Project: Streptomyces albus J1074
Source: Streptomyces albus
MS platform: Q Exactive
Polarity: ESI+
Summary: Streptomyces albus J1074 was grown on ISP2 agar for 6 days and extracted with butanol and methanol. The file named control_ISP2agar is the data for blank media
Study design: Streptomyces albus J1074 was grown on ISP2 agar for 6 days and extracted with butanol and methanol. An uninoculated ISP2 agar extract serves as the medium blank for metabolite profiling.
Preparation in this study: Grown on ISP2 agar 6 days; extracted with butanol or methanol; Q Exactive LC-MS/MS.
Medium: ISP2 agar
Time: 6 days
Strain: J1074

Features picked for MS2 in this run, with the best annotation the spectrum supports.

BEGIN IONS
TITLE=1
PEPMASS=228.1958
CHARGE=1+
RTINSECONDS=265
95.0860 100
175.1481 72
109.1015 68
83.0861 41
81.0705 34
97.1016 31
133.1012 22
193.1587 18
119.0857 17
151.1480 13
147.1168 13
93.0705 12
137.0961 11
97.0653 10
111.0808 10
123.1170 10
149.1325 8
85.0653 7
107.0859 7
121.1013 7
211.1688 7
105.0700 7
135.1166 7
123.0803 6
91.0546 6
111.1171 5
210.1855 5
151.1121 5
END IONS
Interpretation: Ion formula C13H26NO2+; adduct and structure open. Likely class: Fatty Acyls. Estimated probability 1.00.

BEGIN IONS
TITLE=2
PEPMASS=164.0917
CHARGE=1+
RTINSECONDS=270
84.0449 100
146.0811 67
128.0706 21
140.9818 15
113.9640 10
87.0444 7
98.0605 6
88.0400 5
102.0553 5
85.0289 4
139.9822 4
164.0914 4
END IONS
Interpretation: Ion C6H14NO4+, likely [M+H]+ of C6H13NO4; structure open. Estimated probability 0.83.

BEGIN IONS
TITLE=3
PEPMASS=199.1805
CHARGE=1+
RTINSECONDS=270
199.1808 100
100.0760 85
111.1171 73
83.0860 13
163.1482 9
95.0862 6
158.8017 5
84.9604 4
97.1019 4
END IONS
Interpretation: Tentative composition C11H23N2O+. Another ion of the same compound would help confirm this. Estimated probability 0.81.

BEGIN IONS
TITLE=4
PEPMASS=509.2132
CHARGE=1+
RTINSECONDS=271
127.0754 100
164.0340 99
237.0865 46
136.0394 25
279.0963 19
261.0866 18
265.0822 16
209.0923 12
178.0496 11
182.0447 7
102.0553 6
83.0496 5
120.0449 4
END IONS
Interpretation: Ion C24H33N2O10+, likely [M+H]+ of C24H32N2O10; structure open. Estimated probability 0.92.

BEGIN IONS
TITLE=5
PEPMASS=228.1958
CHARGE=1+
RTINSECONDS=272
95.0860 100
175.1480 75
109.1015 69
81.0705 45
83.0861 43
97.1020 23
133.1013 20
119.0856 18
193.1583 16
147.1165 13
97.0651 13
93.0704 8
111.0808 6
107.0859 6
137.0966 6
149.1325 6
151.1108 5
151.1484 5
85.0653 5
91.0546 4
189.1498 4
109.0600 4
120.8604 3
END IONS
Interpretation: Ion formula C13H26NO2+; adduct and structure open. Likely class: Fatty Acyls. Estimated probability 1.00.

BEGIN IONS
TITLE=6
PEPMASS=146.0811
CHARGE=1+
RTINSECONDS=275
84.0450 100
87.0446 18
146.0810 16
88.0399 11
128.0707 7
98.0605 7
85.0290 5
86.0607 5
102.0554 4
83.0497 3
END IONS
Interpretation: Main product ions: 88.0399 C3H6NO2+, 87.0446 C4H7O2+, 84.0450 C4H6NO+. Ion formula C6H12NO3+; adduct and structure open. Estimated probability 0.99.

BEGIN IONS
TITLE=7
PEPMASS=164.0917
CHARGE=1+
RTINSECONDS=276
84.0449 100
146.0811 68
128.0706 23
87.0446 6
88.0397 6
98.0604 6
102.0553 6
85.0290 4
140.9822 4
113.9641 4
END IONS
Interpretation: Fragments: 146.0811 C6H12NO3+, 84.0449 C4H6NO+. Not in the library, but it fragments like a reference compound (CC(NCCCC(=O)O)C(O)O) offset by -14.0157 = -CH2. Likely C6H13NO4, observed as [M+H]+. The scaffold is a hypothesis.

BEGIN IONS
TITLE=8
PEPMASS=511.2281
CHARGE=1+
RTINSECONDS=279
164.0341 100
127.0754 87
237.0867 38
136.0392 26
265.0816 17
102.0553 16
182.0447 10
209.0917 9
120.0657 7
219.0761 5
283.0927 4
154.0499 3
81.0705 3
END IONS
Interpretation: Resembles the [M+H]+ spectrum of 2-ethyl-4-[(z)-2-[(3-formamido-2-hydroxybenzoyl)amino]but-2-enoyl]oxy-3-(2-methylbutanoyloxy)pentanoic acid (CC=C(NC(=O)c1cccc(NC=O)c1O)C(=O)OC(C)C(OC(=O)C(C)CC)C(CC)C(=O)O, m/z 493.2181); the precursor differs by +H2O. That gives C24H35N2O10+. The formula is firmer than the structure.
